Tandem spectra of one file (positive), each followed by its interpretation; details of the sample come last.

{"spectrum": 1, "selected_ion_mz": 286.2015, "charge_state": "1+", "data": [[81.0700, 42, "C6H9+"], [83.0857, 10, "C6H11+"], [93.0699, 13, "C7H9+"], [95.0855, 66, "C7H11+"], [107.0855, 21, "C8H11+"], [109.1012, 35, "C8H13+"], [119.0855, 14, "C9H11+"], [121.1011, 39], [123.0804, 10, "C8H11O+"], [123.1168, 12, "C9H15+"], [131.0854, 21, "C10H11+"], [133.1011, 10, "C10H13+"], [145.1011, 13, "C11H13+"], [147.1167, 10, "C11H15+"], [149.0960, 9, "C10H13O+"], [163.1480, 14, "C12H19+"], [187.1480, 100, "C14H19+ loss of CH9NO4"], [189.1637, 39, "C14H21+ loss of CH7NO4"], [205.1586, 52, "C14H21O+ loss of CH7NO3"], [207.1743, 26, "C14H23O+ loss of CH5NO3"], [215.1432, 12, "C15H19O+ loss of H9NO3"], [222.1852, 29, "C14H24NO+ loss of CH2O2 + H2O"], [223.1692, 77, "C14H23O2+ loss of CH5NO2"], [224.2009, 34, "C14H26NO+ loss of CH2O3"], [233.1536, 20, "C15H21O2+ loss of 2 H2O + NH3"], [251.1641, 18, "C15H23O3+ loss of H2O + NH3"], [268.1913, 23, "C15H26NO3+ loss of H2O"], [269.1746, 16, "C15H25O4+ loss of NH3"]]}
Result: Ion formula C15H28NO4+; adduct and structure open. Eluted at 391 s.

{"spectrum": 2, "selected_ion_mz": 242.1753, "charge_state": "1+", "data": [[81.0700, 27, "C6H9+"], [83.0856, 11, "C6H11+"], [91.0542, 9, "C7H7+"], [93.0699, 10, "C7H9+"], [95.0855, 45, "C7H11+"], [97.0648, 10, "C6H9O+"], [105.0699, 15, "C8H9+"], [107.0854, 8, "C8H11+"], [119.0855, 20, "C9H11+"], [121.1011, 13], [123.0803, 14, "C8H11O+"], [133.1011, 16, "C10H13+"], [135.1168, 14, "C10H15+"], [137.1324, 31, "C10H17+"], [147.1168, 12, "C11H15+ loss of C2H9NO3"], [152.1434, 13, "C10H18N+ loss of C3H6O3"], [161.1324, 100, "C12H17+ loss of CH7NO3"], [171.1167, 21, "C13H15+ loss of H9NO3"], [179.1429, 68, "C12H19O+ loss of CH5NO2"], [189.1272, 33, "C13H17O+ loss of 2 H2O + NH3"], [197.1525, 10], [197.1655, 11], [198.1487, 22, "C11H20NO2+ loss of C2H4O"], [206.1540, 10, "C13H20NO+ loss of 2 H2O"], [207.1379, 28, "C13H19O2+ loss of H2O + NH3"], [215.1644, 9, "C12H23O3+ loss of HCN"], [224.1643, 29, "C13H22NO2+ loss of H2O"], [225.1484, 25, "C13H21O3+ loss of NH3"]]}
Result: Ion formula C13H24NO3+; adduct and structure open. Eluted at 391 s.

{"spectrum": 3, "selected_ion_mz": 257.2225, "charge_state": "1+", "data": [[124.1119, 2], [163.1479, 3], [180.1744, 18, "C12H22N+ loss of C2H7NO2"], [208.1693, 4], [212.2006, 3], [226.1799, 21, "C13H24NO2+ loss of CH5N"], [240.1955, 100, "C14H26NO2+ loss of NH3"], [257.2220, 14, "precursor"]]}
Result: Ion C14H29N2O2+, likely [M+H]+ of C14H28N2O2; structure open. Eluted at 392 s.
Ranked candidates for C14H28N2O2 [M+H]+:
  0.15 2,3-bis(2,2-dimethylpropyl)butanediamide, CC(C)(C)CC(C(N)=O)C(CC(C)(C)C)C(N)=O
  0.85 other

{"spectrum": 4, "selected_ion_mz": 193.1224, "charge_state": "1+", "data": [[79.0543, 11, "C6H7+"], [81.0700, 15, "C6H9+"], [91.0542, 24, "C7H7+"], [93.0699, 9, "C7H9+"], [95.0491, 14, "C6H7O+ loss of C6H10O"], [97.0647, 12, "C6H9O+ loss of C6H8O"], [105.0699, 22, "C8H9+ loss of C4H8O2"], [107.0855, 12, "C8H11+ loss of C4H6O2"], [109.0648, 11, "C7H9O+ loss of C5H8O"], [119.0491, 31, "C8H7O+ loss of C4H10O"], [119.0855, 25, "C9H11+ loss of C3H6O2"], [120.0524, 42], [129.0697, 13, "C10H9+ loss of C2H8O2"], [131.0855, 15, "C10H11+ loss of C2H6O2"], [133.1011, 28, "C10H13+ loss of C2H4O2"], [135.0803, 26, "C9H11O+ loss of C3H6O"], [135.1165, 9, "C10H15+ loss of C2H2O2"], [147.0802, 24, "C10H11O+ loss of C2H6O"], [147.1167, 90, "C11H15+ loss of CH2O2"], [149.0961, 18, "C10H13O+ loss of C2H4O"], [151.1117, 9, "C10H15O+ loss of C2H2O"], [157.1012, 38, "C12H13+ loss of 2 H2O"], [165.1273, 10, "C11H17O+ loss of CO"], [175.0754, 43], [175.1116, 85, "C12H15O+ loss of H2O"], [175.1465, 7], [176.0653, 65], [193.1222, 100, "precursor"]]}
Result: Ion formula C12H17O2+; adduct and structure open. Eluted at 394 s.

{"spectrum": 5, "selected_ion_mz": 286.2015, "charge_state": "1+", "data": [[81.0700, 8, "C6H9+"], [83.0493, 8, "C5H7O+"], [93.0699, 7, "C7H9+"], [95.0855, 10, "C7H11+"], [97.0648, 9, "C6H9O+"], [107.0856, 6, "C8H11+"], [109.1011, 5, "C8H13+"], [111.0441, 6, "C6H7O2+"], [113.0596, 9, "C6H9O2+"], [121.1011, 12], [125.0596, 9, "C7H9O2+"], [131.0854, 6, "C10H11+"], [135.0803, 5, "C9H11O+"], [149.0960, 5, "C10H13O+"], [163.1481, 8, "C12H19+"], [167.1429, 7, "C11H19O+"], [181.1585, 53, "C12H21O+"], [187.1480, 8, "C14H19+ loss of CH9NO4"], [205.1583, 5, "C14H21O+ loss of CH7NO3"], [215.1430, 6, "C15H19O+ loss of H9NO3"], [223.1691, 19, "C14H23O2+ loss of CH5NO2"], [233.1535, 10, "C15H21O2+ loss of 2 H2O + NH3"], [241.1433, 7, "C13H21O4+ loss of C2H7N"], [250.1413, 15], [251.1641, 50, "C15H23O3+ loss of H2O + NH3"], [268.1909, 29, "C15H26NO3+ loss of H2O"], [268.2281, 5], [269.1745, 100, "C15H25O4+ loss of NH3"]]}
Result: Ion formula C15H28NO4+; adduct and structure open. Eluted at 396 s.

{"spectrum": 6, "selected_ion_mz": 212.1646, "charge_state": "1+", "data": [[79.0542, 10, "C6H7+"], [81.0699, 33, "C6H9+"], [83.0855, 42, "C6H11+"], [86.0599, 6, "C4H8NO+"], [93.0697, 34, "C7H9+"], [95.0853, 16, "C7H11+"], [96.0806, 5, "C6H10N+"], [97.0646, 16, "C6H9O+"], [97.1010, 7, "C7H13+"], [100.0754, 11, "C5H10NO+"], [107.0853, 29, "C8H11+"], [109.1009, 10, "C8H13+"], [110.0962, 6, "C7H12N+"], [111.0802, 15, "C7H11O+"], [114.0911, 10, "C6H12NO+ loss of C6H10O"], [121.1009, 20], [123.1165, 5, "C9H15+ loss of C3H7NO2"], [124.1118, 5, "C8H14N+ loss of C4H8O2"], [128.1067, 5, "C7H14NO+ loss of C5H8O"], [135.1165, 7, "C10H15+ loss of C2H7NO2"], [149.1322, 75, "C11H17+ loss of CH5NO2"], [159.1165, 12, "C12H15+ loss of 2 H2O + NH3"], [166.1587, 100, "C11H20N+ loss of CH2O2"], [167.1426, 26, "C11H19O+ loss of CH3NO"], [177.1270, 5, "C12H17O+ loss of H2O + NH3"], [184.1692, 15, "C11H22NO+ loss of CO"], [194.1534, 15, "C12H20NO+ loss of H2O"], [212.1640, 93, "precursor"]]}
Result: Ion formula C12H22NO2+; adduct and structure open. Eluted at 396 s.

{"spectrum": 7, "selected_ion_mz": 269.1383, "charge_state": "1+", "data": [[79.0543, 2, "C6H7+"], [81.0699, 3, "C6H9+"], [83.0492, 4, "C5H7O+"], [93.0698, 3, "C7H9+"], [97.0647, 5, "C6H9O+"], [109.0647, 4, "C7H9O+"], [111.0805, 4, "C7H11O+"], [123.0439, 3, "C7H7O2+"], [123.0804, 3, "C8H11O+"], [125.0598, 3, "C7H9O2+"], [127.0753, 9, "C7H11O2+"], [135.1166, 4, "C10H15+"], [139.0752, 8, "C8H11O2+"], [149.0598, 7, "C9H9O2+"], [151.0388, 8, "C8H7O3+"], [159.1168, 3, "C12H15+"], [167.0702, 29, "C9H11O3+"], [177.1275, 3, "C12H17O+ loss of C2H4O4"], [179.0701, 5, "C10H11O3+ loss of C4H10O2"], [185.0806, 6, "C9H13O4+ loss of C5H8O"], [197.0806, 10, "C10H13O4+ loss of C4H8O"], [205.1222, 13, "C13H17O2+ loss of CH2O2 + H2O"], [207.1378, 8, "C13H19O2+ loss of CH2O3"], [212.1645, 3], [223.1329, 25, "C13H19O3+ loss of CH2O2"], [233.1171, 9, "C14H17O3+ loss of 2 H2O"], [251.1277, 59, "C14H19O4+ loss of H2O"], [269.1382, 100, "precursor"]]}
Result: Ion formula C14H21O5+; adduct and structure open. Eluted at 398 s.

{"spectrum": 8, "selected_ion_mz": 208.1332, "charge_state": "1+", "data": [[84.9597, 4], [100.0756, 11, "C5H10NO+"], [135.0439, 84, "C8H7O2+ loss of C4H11N"], [208.1330, 100, "precursor"]]}
Result: Ion formula C12H18NO2+; adduct and structure open. Eluted at 398 s.

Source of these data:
Source given for the study: environmental samples
MS platform: Q Exactive
Preparation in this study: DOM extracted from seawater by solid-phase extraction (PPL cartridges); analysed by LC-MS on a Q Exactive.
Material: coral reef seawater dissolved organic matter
Setting: coral reef
Extract: solid-phase extraction (PPL)
Method: Q Exactive LC-MS
Title: DOM - Curacao Coral Reef
Accession: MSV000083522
